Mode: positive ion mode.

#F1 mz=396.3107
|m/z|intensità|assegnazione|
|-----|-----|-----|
|81.0699|11|C6H9+|
|83.0855|4||
|85.0285|100|C4H5O2+|
|93.0698|3||
|95.0855|26|C7H11+|
|97.1010|3||
|107.0852|3||
|109.1012|17|C8H13+|
|123.1166|8|C9H15+|
|133.1012|4||
|137.1326|4||
|144.1020|4||
|161.1329|4||
|193.1950|21|C14H25+|
|217.1951|6|C16H25+|
|235.2056|4|C16H27O+|
|337.2372|6|C20H33O4+|
|396.3108|100|precursor|
Which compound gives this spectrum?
[M+H]+ of CAR 16:2, C23H41NO4 (rule-based lipid annotation). tR 277 s.

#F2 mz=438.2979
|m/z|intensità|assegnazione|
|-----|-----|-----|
|83.0858|4|C6H11+|
|84.0809|6|C5H10N+|
|95.0855|3|C7H11+|
|109.1012|4||
|135.8983|4||
|155.0102|13|C3H8O5P+|
|244.1326|4||
|266.2840|100|C18H36N+|
|279.2633|4||
|284.2942|51|C18H38NO+|
|364.2608|12|C18H39NO4P+|
|420.2862|31|C21H43NO5P+|
|438.2968|37|precursor|
Best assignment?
Lipid LPE O-16:1 (C21H44NO6P, [M+H]+), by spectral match. The chain is known only by its carbons and double bonds. tR 302 s.

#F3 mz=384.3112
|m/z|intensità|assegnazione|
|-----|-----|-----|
|83.0855|9|C6H11+|
|85.0284|100|C4H5O2+|
|97.1011|14|C7H13+|
|111.1167|8|C8H15+|
|144.1015|4|C7H14NO2+|
|205.1944|4|C15H25+|
|223.2056|5|C15H27O+|
|325.2369|15|C19H33O4+|
|384.3105|96|precursor|
Annotation?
Lipid: CAR 15:1 (C22H41NO4, [M+H]+). tR 282 s.

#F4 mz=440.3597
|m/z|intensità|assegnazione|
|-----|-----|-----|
|75.0442|5|C3H7O2+|
|83.0857|3||
|85.1013|24|C6H13+|
|89.0597|100|C4H9O2+|
|133.0857|53|C6H13O3+|
|177.1121|14|C8H17O4+|
|229.2166|8|C14H29O2+|
|283.1749|19|C12H27O7+|
|299.2946|3||
|397.2708|5||
|423.3312|20|C22H47O7+|
Annotation?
Ion C22H50NO7+, likely [M+NH4]+ of C22H46O7; structure open. tR 298 s.
Chance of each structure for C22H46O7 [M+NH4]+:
  45% CCCCCCCCCCOCCOCCOCCOCCOCCOCCO
  6% CC(C)CCCCCCCOCCOCCOCCOCCOCCOCCO
  49% none of these

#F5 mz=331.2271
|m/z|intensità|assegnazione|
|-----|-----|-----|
|85.0649|20|C5H9O+|
|91.0542|19|C7H7+|
|101.0596|67|C5H9O2+|
|105.0696|19|C8H9+|
|113.0596|29|C6H9O2+|
|117.0698|45|C9H9+|
|129.0549|31|C6H9O3+|
|129.0696|49|C10H9+|
|131.0854|88|C10H11+|
|135.0802|24|C9H11O+|
|141.0697|18|C11H9+|
|143.0854|65|C11H11+|
|145.1010|35|C11H13+|
|159.1168|17|C12H15+|
|183.1166|16|C14H15+|
|185.1324|30|C14H17+|
|187.1479|100|C14H19+|
|209.1325|19||
|263.1795|26|C20H23+|
|281.1896|26|C20H25O+|
|299.2004|20|C20H27O2+|
|313.2154|17|C21H29O2+|
What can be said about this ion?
The ion is C21H31O3+. tR 271 s.

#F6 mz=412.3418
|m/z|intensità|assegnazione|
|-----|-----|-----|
|81.0701|2|C6H9+|
|83.0856|21|C6H11+|
|85.0285|40|C4H5O2+|
|85.1013|2|C6H13+|
|97.1011|22|C7H13+|
|111.1169|13|C8H15+|
|121.1015|2|C9H13+|
|125.1325|6|C9H17+|
|145.0501|2|C6H9O4+|
|209.2263|5|C15H29+|
|236.2241|2||
|353.2686|7|C21H37O4+|
|370.8045|2||
|371.1626|4||
|412.3423|100|precursor|
Annotation?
The ion is C24H46NO4+. Likely class: Fatty Acyls. tR 304 s.

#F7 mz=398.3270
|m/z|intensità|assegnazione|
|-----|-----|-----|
|81.0701|2|C6H9+|
|83.0856|23|C6H11+|
|85.0284|37|C4H5O2+|
|85.1012|2|C6H13+|
|95.0855|1|C7H11+|
|97.1011|20|C7H13+|
|101.0958|1||
|111.1167|16|C8H15+|
|125.1324|7|C9H17+|
|139.1481|2|C10H19+|
|144.1018|5|C7H14NO2+|
|145.0494|3|C6H9O4+|
|171.0645|1||
|195.2105|13|C14H27+|
|219.2103|1||
|237.2209|2|C16H29O+|
|339.2527|9|C20H35O4+|
|348.2605|1||
|398.3261|100|precursor|
What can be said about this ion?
Fragments are those of a acylcarnitine. Mass fits CAR 16:1, C23H43NO4, as [M+H]+. tR 290 s.

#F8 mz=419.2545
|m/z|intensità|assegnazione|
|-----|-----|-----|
|79.0543|4|C6H7+|
|81.0701|17|C6H9+|
|83.0857|13|C6H11+|
|93.0699|6|C7H9+|
|95.0857|16|C7H11+|
|97.1012|8|C7H13+|
|98.9841|52|H4O4P+|
|107.0854|9|C8H11+|
|109.1010|12|C8H13+|
|113.0961|6||
|121.1012|8|C9H13+|
|135.1164|10|C10H15+|
|149.1326|8|C11H17+|
|153.1276|4||
|155.0102|100|C3H8O5P+|
|167.1429|5||
|247.2423|5|C18H31+|
|265.2532|5|C18H33O+|
|307.1307|5||
|321.1458|6||
|401.2440|5||
|419.2540|49|precursor|
What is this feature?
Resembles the [M+H]+ spectrum of LPA 18:1 (m/z 437.2663); the precursor differs by -H2O. That gives C21H40O6P+. Treat the relationship as a lead only. tR 283 s.

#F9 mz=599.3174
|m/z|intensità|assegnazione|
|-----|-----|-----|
|81.0700|10|C6H9+|
|83.0856|7|C6H11+|
|93.0699|3||
|95.0854|11|C7H11+|
|97.1012|5|C7H13+|
|98.9841|12|H4O4P+|
|109.1011|7|C8H13+|
|121.1011|4||
|135.1165|4||
|149.1325|3||
|155.0102|29|C3H8O5P+|
|265.2523|7|C18H33O+|
|339.2892|100|C21H39O3+|
What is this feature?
[M+H]+ of LPI 18:1, C27H51O12P. tR 286 s.

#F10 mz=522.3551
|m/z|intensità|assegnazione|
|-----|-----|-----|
|86.0965|16|C5H12N+|
|104.1069|76|C5H14NO+|
|124.9998|7|C2H6O4P+|
|184.0732|100|C5H15NO4P+|
|504.3436|10|C26H51NO6P+|
|522.3556|25|precursor|
What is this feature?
[M+H]+ of LPC 18:1, C26H52NO7P (rule-based lipid annotation). tR 302 s.

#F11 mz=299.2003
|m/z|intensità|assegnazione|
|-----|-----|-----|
|79.0543|21|C6H7+|
|81.0699|18|C6H9+|
|91.0542|20|C7H7+|
|93.0699|26|C7H9+|
|95.0854|100|C7H11+|
|105.0698|27|C8H9+|
|117.0697|36|C9H9+|
|119.0854|33|C9H11+|
|121.1010|18|C9H13+|
|129.0696|41|C10H9+|
|131.0854|30|C10H11+|
|133.1010|18|C10H13+|
|143.0853|38|C11H11+|
|145.1008|23|C11H13+|
|157.1010|34|C12H13+|
|159.1166|19|C12H15+|
|169.1008|21|C13H13+|
|171.1166|39|C13H15+|
|197.1324|20|C15H17+|
|199.1477|17|C15H19+|
|281.1898|19|C20H25O+|
|299.2003|75|precursor|
Identity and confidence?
The ion is C20H27O2+. tR 279 s.

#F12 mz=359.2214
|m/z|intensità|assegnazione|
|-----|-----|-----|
|85.0285|7|C4H5O2+|
|95.0853|11|C7H11+|
|97.0648|23|C6H9O+|
|113.0959|45|C7H13O+|
|155.1065|100|C9H15O2+|
|359.2251|4|precursor|
Annotation?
The ion is C22H31O4+. tR 272 s.

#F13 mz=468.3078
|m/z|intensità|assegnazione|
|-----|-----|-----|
|86.0965|15|C5H12N+|
|104.1069|89|C5H14NO+|
|124.9998|7|C2H6O4P+|
|184.0731|100|C5H15NO4P+|
|285.2429|4||
|450.2979|10|C22H45NO6P+|
|468.3079|29|precursor|
Best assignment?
[M+H]+ of LPC 14:0, C22H46NO7P (rule-based lipid annotation). tR 268 s.

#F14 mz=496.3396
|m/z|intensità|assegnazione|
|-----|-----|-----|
|86.0964|17|C5H12N+|
|104.1069|81|C5H14NO+|
|124.9997|7|C2H6O4P+|
|184.0731|100|C5H15NO4P+|
|313.2732|3||
|478.3284|9|C24H49NO6P+|
|496.3392|23|precursor|
What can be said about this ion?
LPC 16:0, C24H50NO7P, [M+H]+; lysophosphatidylcholine by its class-specific fragments. Branching and the place of the chain on the backbone are not determined. tR 293 s.

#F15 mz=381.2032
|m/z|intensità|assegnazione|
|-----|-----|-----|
|81.0699|2|C6H9+|
|91.0535|2|C7H7+|
|93.0699|3|C7H9+|
|93.9119|2||
|119.0853|2|C9H11+|
|121.0643|3|C8H9O+|
|140.1427|2||
|177.0883|21|C9H14NaO2+|
|195.1376|4|C12H19O2+|
|227.1030|5|C13H16NaO2+|
|241.9160|2||
|289.1392|5||
|312.9330|2||
|353.2081|19|C21H30NaO3+|
|381.2032|100|precursor|
What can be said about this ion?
Ion C22H30NaO4+, likely [M+Na]+ of C22H30O4; structure open. tR 273 s.
Chance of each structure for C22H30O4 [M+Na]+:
  19% CC(C=CC=C(C)C(=O)CC12OC1(C)CC(O)CC2(C)C)=CC=CC=O (in silico)
  81% none of these

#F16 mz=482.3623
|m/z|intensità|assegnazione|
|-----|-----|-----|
|75.0443|5|C3H7O2+|
|86.0965|10|C5H12N+|
|93.0546|6||
|104.1069|100|C5H14NO+|
|124.9997|6|C2H6O4P+|
|184.0732|14|C5H15NO4P+|
|289.2734|3||
|482.3601|21|precursor|
Best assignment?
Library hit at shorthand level: LPC O-16:0 | C24H52NO6P | [M+H]+. tR 300 s.

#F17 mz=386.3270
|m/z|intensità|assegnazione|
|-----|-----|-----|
|85.0285|100|C4H5O2+|
|99.0440|9|C5H7O2+|
|225.2209|4||
|327.2528|11|C19H35O4+|
|386.3263|68|precursor|
What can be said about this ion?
acylcarnitine; CAR 15:0; C22H43NO4; [M+H]+. The spectrum gives chain length, not branching or attachment site. tR 293 s.

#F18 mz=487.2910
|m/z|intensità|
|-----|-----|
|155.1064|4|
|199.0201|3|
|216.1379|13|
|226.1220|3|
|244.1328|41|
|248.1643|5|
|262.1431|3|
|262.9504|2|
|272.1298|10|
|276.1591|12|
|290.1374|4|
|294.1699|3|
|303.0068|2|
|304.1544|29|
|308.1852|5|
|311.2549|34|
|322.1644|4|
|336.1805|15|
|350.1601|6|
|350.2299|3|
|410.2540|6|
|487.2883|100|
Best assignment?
No confident match or formula. tR 301 s.

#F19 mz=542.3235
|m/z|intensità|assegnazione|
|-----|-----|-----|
|86.0965|20|C5H12N+|
|104.1069|80|C5H14NO+|
|124.9998|10|C2H6O4P+|
|184.0732|100|C5H15NO4P+|
|524.3131|8|C28H47NO6P+|
|542.3235|16|precursor|
Which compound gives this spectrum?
Lipid: LPC 20:5 (C28H48NO7P, [M+H]+). tR 271 s.

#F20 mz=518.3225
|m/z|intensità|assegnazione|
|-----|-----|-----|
|86.0963|18|C5H12N+|
|104.1069|100|C5H14NO+|
|146.9818|19|C2H5NaO4P+|
|155.1062|5||
|313.2745|11|C19H37O3+|
|459.2481|72|C21H41NaO7P+|
|518.3255|26|precursor|
What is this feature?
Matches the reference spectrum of LPC 16:0: C24H50NO7P, ion [M+Na]+. tR 294 s.

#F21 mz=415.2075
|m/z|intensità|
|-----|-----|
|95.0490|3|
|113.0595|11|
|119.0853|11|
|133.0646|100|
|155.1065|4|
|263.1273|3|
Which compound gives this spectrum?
No annotation. tR 280 s.

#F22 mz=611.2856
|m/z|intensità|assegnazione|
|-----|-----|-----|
|93.0707|1||
|123.0924|1||
|137.9138|1||
|179.9494|1||
|407.2229|2||
|421.2392|7||
|422.2452|1||
|443.2733|1||
|451.2136|6||
|465.2281|12|C29H29N4O2+|
|466.2376|1||
|479.2427|5||
|493.2589|2||
|494.2671|4||
|507.2717|1||
|523.2324|3|C31H31N4O4+|
|537.2492|5|C32H33N4O4+|
|538.2566|17|C34H36NO5+|
|551.2643|4|C33H35N4O4+|
|565.2791|7|C34H37N4O4+|
|567.2963|32|C34H39N4O4+|
|611.2853|100|precursor|
Best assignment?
Ion C35H39N4O6+, likely [M+H]+ of C35H38N4O6; structure open. Likely class: Tetrapyrroles and derivatives. tR 311 s.
Chance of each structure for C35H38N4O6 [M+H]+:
  6% CCC1=C(C)C2=NC1=CC1=NC(=C(CC(=O)OC)C3=NC(=CC4=NC(=C2)C(CC)=C4C)C(C)C3CCC(=O)O)C(C(=O)O)=C1C (in silico)
  6% CCC1c2cc3[nH]c4c(c3C)C(=O)C(C(=O)O)c4c3nc(cc4[nH]c(cc(n2)C1C)c(C(C)=O)c4C)C(C)C3CCC(=O)OC
  88% none of these

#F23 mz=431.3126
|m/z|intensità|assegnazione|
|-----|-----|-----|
|81.0699|6|C6H9+|
|83.0856|4||
|88.0393|5|C3H6NO2+|
|95.0854|6|C7H11+|
|97.1011|5|C7H13+|
|106.0497|46|C3H8NO3+|
|109.1009|5|C8H13+|
|116.0340|16|C4H6NO3+|
|130.0495|5|C5H8NO3+|
|135.1164|4||
|145.0606|100|C5H9N2O3+|
|147.0769|3||
|163.0706|9|C5H11N2O4+|
|187.0707|5|C7H11N2O4+|
|233.2269|4|C17H29+|
|251.2373|5|C17H31O+|
|280.2629|18|C18H34NO+|
|298.2729|21|C18H36NO2+|
|326.2689|36|C19H36NO3+|
|395.2895|13|C22H39N2O4+|
|413.3001|28|C22H41N2O5+|
Which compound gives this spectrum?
Ion C22H43N2O6+, likely [M+H]+ of C22H42N2O6; structure open. tR 299 s.
Chance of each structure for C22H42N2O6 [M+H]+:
  30% N-3-hydroxy-13-methyl-hexadecanoyl glycyl-serine, CC(C)CCCCCCCCCCCC(O)CC(=O)NCC(=O)NC(CO)C(=O)O
  3% CCCCCCCCCCCCCCC(O)CC(=O)NCC(=O)NC(CO)C(=O)O (in silico)
  3% CCCC(C)CCCCCCCCCC(O)CC(=O)NCC(=O)NC(CO)C(=O)O
  64% none of these

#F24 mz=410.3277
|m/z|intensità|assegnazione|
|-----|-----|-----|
|81.0700|10|C6H9+|
|83.0856|8|C6H11+|
|85.0285|68|C4H5O2+|
|95.0856|28|C7H11+|
|103.0390|4|C4H7O3+|
|107.0854|4|C8H11+|
|109.0645|6|C7H9O+|
|109.1011|20|C8H13+|
|119.0864|4|C9H11+|
|123.0809|4|C8H11O+|
|123.1169|6|C9H15+|
|135.1166|6|C10H15+|
|137.1326|4|C10H17+|
|144.1022|5|C7H14NO2+|
|149.1320|5|C11H17+|
|207.2103|7|C15H27+|
|221.2262|8|C16H29+|
|249.2215|11|C17H29O+|
|267.2309|7|C17H31O2+|
|315.2302|4|C21H31O2+|
|351.2529|78|C21H35O4+|
|410.3267|100|precursor|
What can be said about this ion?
[M+H]+ of CAR 17:2, C24H43NO4 (rule-based lipid annotation). tR 293 s.

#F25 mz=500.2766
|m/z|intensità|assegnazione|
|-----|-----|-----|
|79.0544|21|C6H7+|
|81.0700|22|C6H9+|
|91.0542|26|C7H7+|
|93.0699|26|C7H9+|
|95.0855|19|C7H11+|
|98.9841|14|H4O4P+|
|105.0699|18|C8H9+|
|107.0856|14|C8H11+|
|117.0698|15|C9H9+|
|119.0854|18|C9H11+|
|121.1010|11|C9H13+|
|129.0547|9|C6H9O3+|
|131.0855|22|C10H11+|
|133.1010|14|C10H13+|
|145.1011|17|C11H13+|
|159.1168|13|C12H15+|
|201.1634|13|C15H21+|
|267.2111|9|C20H27+|
|285.2206|8|C20H29O+|
|328.2631|17|C22H34NO+|
|359.2579|100|C23H35O3+|
|482.2664|9|C25H41NO6P+|
Identity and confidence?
Level 3: LPE 20:5 | C25H42NO7P | [M+H]+. tR 270 s.

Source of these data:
Organism or sample type: Tunicata
MS platform: Q Exactive
Study design: Didemnid tunicates were collected around Algoa Bay, extracted for untargeted LC-MS/MS. The data were used for feature-based molecular networking and GNPS ion identity networking to explore natural products across tunicate species and sites.
Preparation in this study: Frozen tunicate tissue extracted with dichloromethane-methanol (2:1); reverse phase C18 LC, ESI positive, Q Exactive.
Material: tunicate tissue
Method: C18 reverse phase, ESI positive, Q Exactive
Extract: dichloromethane-methanol (2:1)
Strain: Didemnum sp 006 RSA SPN Brightorangecrust
Study: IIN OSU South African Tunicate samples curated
